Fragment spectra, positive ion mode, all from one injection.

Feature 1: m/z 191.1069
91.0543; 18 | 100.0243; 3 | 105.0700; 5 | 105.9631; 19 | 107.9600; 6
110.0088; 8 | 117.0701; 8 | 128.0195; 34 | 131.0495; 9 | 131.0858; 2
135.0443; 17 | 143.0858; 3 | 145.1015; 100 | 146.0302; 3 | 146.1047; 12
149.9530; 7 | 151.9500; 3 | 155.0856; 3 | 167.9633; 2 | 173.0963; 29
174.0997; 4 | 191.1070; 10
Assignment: Composition C12H15O2+; not identified further. Elutes at 334 s.

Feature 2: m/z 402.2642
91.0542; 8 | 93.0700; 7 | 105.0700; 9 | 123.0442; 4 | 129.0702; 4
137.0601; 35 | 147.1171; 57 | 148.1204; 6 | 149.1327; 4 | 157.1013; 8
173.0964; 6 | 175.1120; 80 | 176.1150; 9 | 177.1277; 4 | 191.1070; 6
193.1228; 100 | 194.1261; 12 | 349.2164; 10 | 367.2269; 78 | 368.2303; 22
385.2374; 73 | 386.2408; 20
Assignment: Fragments: 385.2374 C24H33O4+, 367.2269 C24H31O3+, 193.1228 C12H17O2+, 175.1120 C12H15O+. Composition C24H36NO4+; not identified further. Elutes at 345 s.

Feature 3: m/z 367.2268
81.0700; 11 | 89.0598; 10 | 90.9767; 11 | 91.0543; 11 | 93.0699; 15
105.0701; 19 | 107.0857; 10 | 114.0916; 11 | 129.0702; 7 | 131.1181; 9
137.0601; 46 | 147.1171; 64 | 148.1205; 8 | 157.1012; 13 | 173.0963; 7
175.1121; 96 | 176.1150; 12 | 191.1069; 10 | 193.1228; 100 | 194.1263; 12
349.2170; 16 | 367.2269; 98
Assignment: Peaks explained: 193.1228 C12H17O2+, 175.1121 C12H15O+, 147.1171 C11H15+. Composition C24H31O3+; not identified further. May be an in-source fragment of scan 2. Elutes at 346 s.

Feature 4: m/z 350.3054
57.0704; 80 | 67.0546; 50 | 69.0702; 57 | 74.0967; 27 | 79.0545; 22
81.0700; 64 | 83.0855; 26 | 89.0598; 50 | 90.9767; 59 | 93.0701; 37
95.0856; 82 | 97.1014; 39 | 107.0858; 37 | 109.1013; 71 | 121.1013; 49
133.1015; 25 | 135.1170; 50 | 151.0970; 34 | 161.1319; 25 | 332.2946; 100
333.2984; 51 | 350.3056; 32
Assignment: Peaks explained: 332.2946 C22H38NO+, 109.1013 C8H13+, 95.0856 C7H11+, 57.0704 C4H9+. Composition C22H40NO2+; not identified further. Elutes at 339 s.

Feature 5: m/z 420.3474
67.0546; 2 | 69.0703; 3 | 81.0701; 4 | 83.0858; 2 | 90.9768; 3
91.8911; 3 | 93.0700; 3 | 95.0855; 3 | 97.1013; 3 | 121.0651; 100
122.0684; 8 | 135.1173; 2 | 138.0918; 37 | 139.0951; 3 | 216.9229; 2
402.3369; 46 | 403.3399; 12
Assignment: Likely formula C26H45NO3 ([M+H]+, ion C26H46NO3+). Elutes at 350 s.
Chance of each structure for C26H45NO3 [M+H]+: 12-hydroxy-N-[2-(4-hydroxyphenyl)ethyl]octadecanamide, CCCCCCC(O)CCCCCCCCCCC(=O)NCCc1ccc(O)cc1: 24%; CCCCCCCCCC(O)CCCCCCCC(=O)NCCc1ccc(O)cc1 (in silico): 3%; none of these: 73%

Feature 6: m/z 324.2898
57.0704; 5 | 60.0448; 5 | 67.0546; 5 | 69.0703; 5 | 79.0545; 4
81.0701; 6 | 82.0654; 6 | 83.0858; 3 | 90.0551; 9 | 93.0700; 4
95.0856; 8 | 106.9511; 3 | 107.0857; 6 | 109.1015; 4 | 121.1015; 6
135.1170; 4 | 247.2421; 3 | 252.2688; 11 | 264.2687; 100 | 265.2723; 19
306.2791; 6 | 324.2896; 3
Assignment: Fragment formulas: 264.2687 C18H34N+, 252.2688 C17H34N+. Composition C20H38NO2+; not identified further. Class: Sphingolipids. Elutes at 349 s.

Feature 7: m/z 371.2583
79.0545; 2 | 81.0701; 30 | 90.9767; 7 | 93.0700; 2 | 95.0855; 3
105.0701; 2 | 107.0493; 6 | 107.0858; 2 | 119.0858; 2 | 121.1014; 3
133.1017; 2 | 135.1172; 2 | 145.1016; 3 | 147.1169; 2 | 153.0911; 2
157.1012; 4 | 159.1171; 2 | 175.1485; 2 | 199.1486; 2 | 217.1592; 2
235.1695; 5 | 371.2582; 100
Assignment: Composition C24H35O3+; not identified further. Elutes at 347 s.

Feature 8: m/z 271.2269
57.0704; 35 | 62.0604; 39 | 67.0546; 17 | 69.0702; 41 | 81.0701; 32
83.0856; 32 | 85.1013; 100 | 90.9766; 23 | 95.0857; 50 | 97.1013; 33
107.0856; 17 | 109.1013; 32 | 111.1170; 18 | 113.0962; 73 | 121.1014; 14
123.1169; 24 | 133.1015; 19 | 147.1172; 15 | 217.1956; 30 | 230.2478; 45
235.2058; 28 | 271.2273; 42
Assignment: Assigned ions: 113.0962 C7H13O+, 95.0857 C7H11+, 85.1013 C6H13+, 69.0702 C5H9+. Likely formula C16H30O3 ([M+H]+, ion C16H31O3+). Class: Fatty Acyls. Elutes at 332 s.
Chance of each structure for C16H30O3 [M+H]+: 10-keto palmitic acid, CCCCCCC(=O)CCCCCCCCC(=O)O: 30%; none of these: 70%

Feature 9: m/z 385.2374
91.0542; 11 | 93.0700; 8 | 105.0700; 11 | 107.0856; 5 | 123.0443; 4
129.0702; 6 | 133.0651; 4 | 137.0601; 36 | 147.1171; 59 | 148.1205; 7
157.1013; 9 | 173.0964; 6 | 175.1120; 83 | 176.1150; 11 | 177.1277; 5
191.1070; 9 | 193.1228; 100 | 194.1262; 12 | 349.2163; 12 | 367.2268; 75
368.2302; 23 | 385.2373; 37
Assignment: Assigned ions: 367.2268 C24H31O3+, 193.1228 C12H17O2+, 175.1120 C12H15O+, 147.1171 C11H15+. Composition C24H33O4+; not identified further. Elutes at 347 s.

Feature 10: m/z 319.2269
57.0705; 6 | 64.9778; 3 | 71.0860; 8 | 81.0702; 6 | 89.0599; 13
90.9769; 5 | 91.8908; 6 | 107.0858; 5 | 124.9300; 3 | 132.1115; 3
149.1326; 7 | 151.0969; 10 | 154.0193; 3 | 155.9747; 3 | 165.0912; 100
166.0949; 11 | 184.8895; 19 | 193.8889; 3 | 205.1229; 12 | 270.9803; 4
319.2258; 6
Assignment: Likely formula C20H30O3 ([M+H]+, ion C20H31O3+). Elutes at 363 s.
Chance of each structure for C20H30O3 [M+H]+: CC(=O)C(C)CCCC1(C)CCc2c(C)c(O)c(C)c(C)c2O1: 34%; Cc1c(C)c2c(c(C)c1O)CCC(C)(CC1CC(C)CCO1)O2: 5%; none of these: 61%

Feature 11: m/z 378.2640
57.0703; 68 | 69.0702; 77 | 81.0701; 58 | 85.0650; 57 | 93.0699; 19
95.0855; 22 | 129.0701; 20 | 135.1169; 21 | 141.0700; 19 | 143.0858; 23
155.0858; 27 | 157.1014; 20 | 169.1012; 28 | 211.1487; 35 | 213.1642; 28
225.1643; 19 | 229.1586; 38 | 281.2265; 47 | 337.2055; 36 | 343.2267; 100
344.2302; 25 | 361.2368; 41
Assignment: Assigned ions: 343.2267 C22H31O3+, 69.0702 C5H9+, 57.0703 C4H9+. Composition C22H36NO4+; not identified further. Elutes at 335 s.

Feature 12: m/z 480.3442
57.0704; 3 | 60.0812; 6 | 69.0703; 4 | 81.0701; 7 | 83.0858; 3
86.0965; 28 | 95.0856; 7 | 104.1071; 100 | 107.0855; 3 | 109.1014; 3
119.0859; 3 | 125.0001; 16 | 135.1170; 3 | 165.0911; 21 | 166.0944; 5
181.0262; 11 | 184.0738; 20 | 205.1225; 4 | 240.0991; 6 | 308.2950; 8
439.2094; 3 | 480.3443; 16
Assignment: Likely formula C24H50NO6P ([M+H]+, ion C24H51NO6P+). Class: Glycerophospholipids. Elutes at 327 s.

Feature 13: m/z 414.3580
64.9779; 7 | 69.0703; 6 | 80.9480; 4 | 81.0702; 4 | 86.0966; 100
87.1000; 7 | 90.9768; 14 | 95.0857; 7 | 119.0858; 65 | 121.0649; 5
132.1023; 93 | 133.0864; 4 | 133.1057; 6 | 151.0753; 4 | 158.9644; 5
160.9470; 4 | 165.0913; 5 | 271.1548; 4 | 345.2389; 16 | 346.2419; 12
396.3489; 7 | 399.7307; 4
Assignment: Main product ions: 396.3489 C24H46NO3+, 132.1023 C6H14NO2+, 119.0858 C9H11+, 86.0966 C5H12N+. Composition C24H48NO4+; not identified further. Class: Carboxylic acids and derivatives. Elutes at 360 s.

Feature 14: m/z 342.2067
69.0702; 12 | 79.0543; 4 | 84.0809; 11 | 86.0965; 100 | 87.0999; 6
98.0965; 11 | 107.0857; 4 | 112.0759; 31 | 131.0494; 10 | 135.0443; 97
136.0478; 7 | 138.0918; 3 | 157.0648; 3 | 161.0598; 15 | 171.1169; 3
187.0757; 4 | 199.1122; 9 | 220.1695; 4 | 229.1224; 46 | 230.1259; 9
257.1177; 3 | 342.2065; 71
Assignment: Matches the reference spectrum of Pipernonaline. Formula C21H27NO3, ion [M+H]+, structure O=C(C=CCCCCC=Cc1ccc2c(c1)OCO2)N1CCCCC1. Elutes at 331 s.

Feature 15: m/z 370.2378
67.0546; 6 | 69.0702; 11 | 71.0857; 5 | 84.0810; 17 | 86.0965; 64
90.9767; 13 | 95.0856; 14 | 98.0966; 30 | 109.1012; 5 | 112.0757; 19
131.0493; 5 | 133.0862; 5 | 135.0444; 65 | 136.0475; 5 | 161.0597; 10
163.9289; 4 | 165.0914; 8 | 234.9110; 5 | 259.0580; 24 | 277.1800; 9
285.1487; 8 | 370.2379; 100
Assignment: Likely formula C23H31NO3 ([M+H]+, ion C23H32NO3+). Class: Benzodioxoles. Elutes at 364 s.
Chance of each structure for C23H31NO3 [M+H]+: O=C(C=CCCCCCCC=Cc1ccc2c(c1)OCO2)N1CCCCC1: 47%; none of these: 53%

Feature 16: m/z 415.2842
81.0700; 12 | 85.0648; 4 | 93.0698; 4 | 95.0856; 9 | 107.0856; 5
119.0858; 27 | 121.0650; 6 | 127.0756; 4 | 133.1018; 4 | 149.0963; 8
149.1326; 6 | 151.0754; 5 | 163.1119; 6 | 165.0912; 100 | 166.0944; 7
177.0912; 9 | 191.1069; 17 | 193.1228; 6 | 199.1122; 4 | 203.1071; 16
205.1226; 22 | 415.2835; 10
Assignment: Composition C26H39O4+; not identified further. Elutes at 343 s.

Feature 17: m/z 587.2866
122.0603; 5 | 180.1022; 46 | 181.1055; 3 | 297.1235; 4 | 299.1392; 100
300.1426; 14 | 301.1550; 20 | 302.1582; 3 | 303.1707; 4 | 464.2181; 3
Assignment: Peaks explained: 301.1550 C17H21N2O3+, 299.1392 C17H19N2O3+, 180.1022 C10H14NO2+. Likely formula C33H38N4O6 ([M+H]+, ion C33H39N4O6+). Class: Tetrapyrroles and derivatives. Elutes at 353 s.
Chance of each structure for C33H38N4O6 [M+H]+: C=CC1=C(C)C(=Cc2[nH]c(Cc3[nH]c(CC4NC(=O)C(C)=C4C=C)c(C)c3CCC(=O)O)c(CCC(=O)O)c2C)NC1=O: 44%; none of these: 56%

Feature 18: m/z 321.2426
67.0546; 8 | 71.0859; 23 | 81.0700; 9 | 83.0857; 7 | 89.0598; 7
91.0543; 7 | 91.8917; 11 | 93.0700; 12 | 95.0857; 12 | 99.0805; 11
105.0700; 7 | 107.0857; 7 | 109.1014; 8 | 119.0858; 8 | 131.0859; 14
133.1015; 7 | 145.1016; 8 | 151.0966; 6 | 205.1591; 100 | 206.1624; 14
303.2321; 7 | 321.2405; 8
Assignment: Assigned ions: 205.1591 C14H21O+, 71.0859 C5H11+. Level 3: related to FA 18:3;O, with +C2H2 (+26.0157 Da). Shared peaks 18, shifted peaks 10. Formula C20H32O3, [M+H]+. The link is tentative. Elutes at 348 s.

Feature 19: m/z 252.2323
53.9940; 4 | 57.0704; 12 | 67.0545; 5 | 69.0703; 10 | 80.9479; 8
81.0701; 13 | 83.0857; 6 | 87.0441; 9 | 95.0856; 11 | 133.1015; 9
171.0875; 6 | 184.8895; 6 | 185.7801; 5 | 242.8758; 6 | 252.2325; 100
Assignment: Composition C16H30NO+; not identified further. Elutes at 352 s.

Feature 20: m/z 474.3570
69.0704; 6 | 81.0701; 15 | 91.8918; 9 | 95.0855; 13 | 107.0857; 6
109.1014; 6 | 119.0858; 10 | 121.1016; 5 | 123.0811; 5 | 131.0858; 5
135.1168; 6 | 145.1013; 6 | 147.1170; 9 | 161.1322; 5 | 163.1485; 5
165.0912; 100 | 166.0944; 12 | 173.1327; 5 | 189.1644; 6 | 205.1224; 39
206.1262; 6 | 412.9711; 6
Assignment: Likely formula C29H44O4 ([M+NH4]+, ion C29H48NO4+). Class: Prenol lipids. Elutes at 343 s.
Chance of each structure for C29H44O4 [M+NH4]+: CC(=CCCC(C)=CCCC1(C)CCc2c(C)c(O)c(C)c(C)c2O1)CCC=C(CO)CO: 15%; none of these: 85%

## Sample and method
Organism: Homo sapiens
Mass spectrometer: Q Exactive
Preparation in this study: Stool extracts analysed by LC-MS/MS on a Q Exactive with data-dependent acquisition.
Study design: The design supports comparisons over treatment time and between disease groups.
Material: feces
Clinical group: Crohn's disease
Time: week 2
Data set: Untargeted Metabolomics Samples UCSD
